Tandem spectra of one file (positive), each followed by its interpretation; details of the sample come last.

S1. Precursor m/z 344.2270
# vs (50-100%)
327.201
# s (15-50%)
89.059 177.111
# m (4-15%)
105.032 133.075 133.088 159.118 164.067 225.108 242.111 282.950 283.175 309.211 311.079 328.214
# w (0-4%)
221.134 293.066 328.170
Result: [M+NH4]+ of C14H30O8: heptaethylene glycol, OCCOCCOCCOCCOCCOCCOCCO. Likely class: Organooxygen compounds. It comes off at 1.7 min.
Peak formulas, by exact mass: m/z 327.201 C14H31O8+ (NH3 lost); m/z 283.175 C12H27O7+ from *OCCOCCOCCOCCOCCOCCO; m/z 177.111 C8H17O4+ from *CCOCCOCCOCCO; m/z 159.118 C12H15+; m/z 89.059 C4H9O2+ from *CCOCCO
Structure candidates for C14H30O8 [M+NH4]+, most likely first: heptaethylene glycol, OCCOCCOCCOCCOCCOCCOCCO, p=92%; something else, p=8%

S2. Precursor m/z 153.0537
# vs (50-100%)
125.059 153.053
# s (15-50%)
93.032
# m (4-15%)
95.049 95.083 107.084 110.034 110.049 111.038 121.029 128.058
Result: [M+H]+ of C8H8O3: Vanillin, COc1cc(C=O)ccc1O. Likely class: Phenols. It comes off at 2.0 min.
Peak formulas, by exact mass: m/z 153.053 C8H9O3+ (precursor); m/z 125.059 C7H9O2+ (CO lost); m/z 121.029 C7H5O2+ (CH4O lost); m/z 95.049 C6H7O+ (C2H2O2 lost); m/z 93.032 C6H5O+ (C2H4O2 lost)
Structure candidates for C8H8O3 [M+H]+, most likely first: Vanillin, COc1cc(C=O)ccc1O, p=93%; something else, p=7%

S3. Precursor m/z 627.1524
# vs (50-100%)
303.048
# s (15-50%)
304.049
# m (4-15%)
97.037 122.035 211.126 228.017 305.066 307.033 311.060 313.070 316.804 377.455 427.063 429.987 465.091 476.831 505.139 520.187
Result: The ion is C27H31O17+. It comes off at 2.1 min.
Peak formulas, by exact mass: m/z 313.070 C17H13O6+; m/z 311.060 C10H15O11+; m/z 305.066 C15H13O7+; m/z 303.048 C15H11O7+

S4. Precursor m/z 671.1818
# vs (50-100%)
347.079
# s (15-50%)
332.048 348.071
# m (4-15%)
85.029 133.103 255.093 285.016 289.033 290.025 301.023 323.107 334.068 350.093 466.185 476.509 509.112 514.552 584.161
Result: Ion C29H35O18+, likely [M+H]+ of C29H34O18; structure open. It comes off at 2.3 min.
Peak formulas, by exact mass: m/z 509.112 C19H25O16+; m/z 347.079 C10H19O13+; m/z 323.107 C23H15O2+; m/z 289.033 C14H9O7+; m/z 85.029 C4H5O2+
Structure candidates for C29H34O18 [M+H]+, most likely first: Limocitrin 3-O-sophoroside, COc1cc(-c2oc3c(OC)c(O)cc(O)c3c(=O)c2OC2OC(CO)C(O)C(O)C2OC2OC(CO)C(O)C(O)C2O)ccc1O, p=5%; COc1cc(-c2oc3cc(O)c(OC)c(O)c3c(=O)c2OC2OC(COC3OC(CO)C(O)C(O)C3O)C(O)C(O)C2O)ccc1O, p=5%; something else, p=90%

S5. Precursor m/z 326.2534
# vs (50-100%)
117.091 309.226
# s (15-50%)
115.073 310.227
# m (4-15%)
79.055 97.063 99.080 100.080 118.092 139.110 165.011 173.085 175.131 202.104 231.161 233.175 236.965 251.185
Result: Ion C15H36NO6+, likely [M+NH4]+ of C15H32O6; structure open. Likely class: Organooxygen compounds. It comes off at 3.0 min.
Peak formulas, by exact mass: m/z 309.226 C15H33O6+ (NH3 lost); m/z 251.185 C12H27O5+ (C3H9NO lost); m/z 233.175 C12H25O4+ (C3H11NO2 lost); m/z 175.131 C9H19O3+; m/z 139.110 C9H15O+; m/z 117.091 C6H13O2+; m/z 99.080 C6H11O+; m/z 79.055 C6H7+
Structure candidates for C15H32O6 [M+NH4]+, most likely first: OCCCOCCCOCCCOCCCOCCCO, p=35%; PPG (5), CC(O)COC(C)COC(C)COC(C)COC(C)CO, p=14%; CC(O)COCC(C)OC(C)COCC(C)OC(C)CO, p=5%; something else, p=46%

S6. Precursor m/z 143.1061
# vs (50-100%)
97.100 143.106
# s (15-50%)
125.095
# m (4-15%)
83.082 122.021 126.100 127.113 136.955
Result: Ion C8H15O2+, likely [M+H]+ of C8H14O2; structure open. Likely class: Lactones. It comes off at 5.0 min.
Peak formulas, by exact mass: m/z 143.106 C8H15O2+ (precursor); m/z 125.095 C8H13O+ (H2O lost); m/z 97.100 C7H13+ (CH2O2 lost)
Structure candidates for C8H14O2 [M+H]+, most likely first: CCCC1CCCC(=O)O1, p=38%; gamma-Octanolactone, CCCCC1CCC(=O)O1, p=12%; something else, p=50%

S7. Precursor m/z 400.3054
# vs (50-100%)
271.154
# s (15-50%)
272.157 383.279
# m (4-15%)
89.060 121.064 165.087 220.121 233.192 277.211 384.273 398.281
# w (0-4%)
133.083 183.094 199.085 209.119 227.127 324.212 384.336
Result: Ion C22H42NO5+, likely [M+NH4]+ of C22H38O5; structure open. Likely class: Benzene and substituted derivatives. It comes off at 7.5 min.
Peak formulas, by exact mass: m/z 384.273 C21H38NO5+ (CH4 lost); m/z 383.279 C22H39O5+ (NH3 lost); m/z 271.154 C14H23O5+; m/z 121.064 C8H9O+
Structure candidates for C22H38O5 [M+NH4]+, most likely first: Triton X-45(n=4), CC(C)(C)CC(C)(C)c1ccc(OCCOCCOCCOCCO)cc1, p=52%; CCCCCC(C)(C)c1ccc(OCCOCCOCCOCCO)cc1, p=3%; something else, p=45%

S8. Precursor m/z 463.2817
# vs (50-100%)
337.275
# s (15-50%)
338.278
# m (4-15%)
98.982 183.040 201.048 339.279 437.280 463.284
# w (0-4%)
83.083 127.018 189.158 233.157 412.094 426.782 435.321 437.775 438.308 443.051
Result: Ion C23H44O7P+, likely [M+H]+ of C23H43O7P; structure open. Likely class: Glycerophospholipids. It comes off at 7.9 min.
Peak formulas, by exact mass: m/z 463.284 C23H44O7P+ (precursor); m/z 337.275 C21H37O3+; m/z 183.040 C5H12O5P+
Structure candidates for C23H43O7P [M+H]+, most likely first: CCCCCC=CCC=CCCCCCCCC(=O)OCC(O)COP(=O)(O)OCC, p=50%; CCCCCC=CCC=CCCCCCCCC(=O)OCC(O)COP(=O)(OC)OC (in silico), p=4%; CCCCCC=CCC=CCCCCCCCC(=O)OC(CO)COP(=O)(O)OCC (in silico), p=3%; something else, p=43%

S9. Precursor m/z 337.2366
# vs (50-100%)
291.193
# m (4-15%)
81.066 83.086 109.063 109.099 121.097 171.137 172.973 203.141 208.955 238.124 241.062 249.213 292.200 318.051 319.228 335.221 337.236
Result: The ion is C20H33O4+. It comes off at 8.3 min.
Peak formulas, by exact mass: m/z 337.236 C20H33O4+ (precursor); m/z 319.228 C20H31O3+ (H2O lost); m/z 291.193 C18H27O3+ (C2H6O lost); m/z 203.141 C14H19O+; m/z 171.137 C10H19O2+; m/z 109.063 C7H9O+; m/z 83.086 C6H11+
Structure candidates for C20H32O4 [M+H]+, most likely first: 4-(11-ethoxyundecoxy)benzoic acid, CCOCCCCCCCCCCCOc1ccc(C(=O)O)cc1, p=16%; something else, p=84%

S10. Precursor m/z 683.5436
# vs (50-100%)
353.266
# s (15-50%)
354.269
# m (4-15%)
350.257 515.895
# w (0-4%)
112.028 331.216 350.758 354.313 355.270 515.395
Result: The ion is C38H76NaO8+. It comes off at 9.4 min.

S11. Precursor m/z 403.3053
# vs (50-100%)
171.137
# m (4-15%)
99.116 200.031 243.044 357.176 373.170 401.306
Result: Ion C22H43O6+, likely [M+H]+ of C22H42O6; structure open. It comes off at 9.8 min.
Peak formulas, by exact mass: m/z 171.137 C10H19O2+; m/z 99.116 C7H15+
Structure candidates for C22H42O6 [M+H]+, most likely first: Span 40, CCCCCCCCCCCCCCCC(=O)OCC(O)C1OCC(O)C1O, p=38%; Triethylene glycol bis(2-ethylhexanoate), CCCCC(CC)C(=O)OCCOCCOCCOC(=O)C(CC)CCCC, p=7%; something else, p=55%

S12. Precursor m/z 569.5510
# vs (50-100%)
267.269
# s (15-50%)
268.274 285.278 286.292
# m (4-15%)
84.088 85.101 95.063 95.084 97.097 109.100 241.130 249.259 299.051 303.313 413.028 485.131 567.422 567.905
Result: The ion is C36H73O4+. It comes off at 11.1 min.
Peak formulas, by exact mass: m/z 285.278 C18H37O2+; m/z 267.269 C18H35O+; m/z 249.259 C18H33+; m/z 109.100 C8H13+; m/z 85.101 C6H13+

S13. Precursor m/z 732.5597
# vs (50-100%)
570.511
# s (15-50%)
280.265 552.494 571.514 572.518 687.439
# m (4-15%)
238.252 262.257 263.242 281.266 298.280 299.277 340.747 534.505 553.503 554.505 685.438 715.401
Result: Ion C40H78NO10+, likely [M+H]+ of C40H77NO10; structure open. Likely class: Sphingolipids. It comes off at 11.2 min.
Peak formulas, by exact mass: m/z 570.511 C34H68NO5+; m/z 552.494 C34H66NO4+; m/z 534.505 C38H64N+; m/z 280.265 C18H34NO+; m/z 238.252 C16H32N+

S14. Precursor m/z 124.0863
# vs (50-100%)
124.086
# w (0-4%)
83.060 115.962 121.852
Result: The ion is C6H10N3+. It comes off at 12.8 min.
Peak formulas, by exact mass: m/z 124.086 C6H10N3+ (precursor); m/z 83.060 C4H7N2+ (C2H3N lost)

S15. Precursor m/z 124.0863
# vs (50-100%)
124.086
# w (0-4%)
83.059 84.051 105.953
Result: The ion is C6H10N3+. It comes off at 13.9 min.
Peak formulas, by exact mass: m/z 124.086 C6H10N3+ (precursor); m/z 83.059 C4H7N2+ (C2H3N lost)

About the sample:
Source: Citrus sinensis
Acquired on: maXis 4G
Extract: ethanol
Material: leaf
Strain: Valencia orange
Project: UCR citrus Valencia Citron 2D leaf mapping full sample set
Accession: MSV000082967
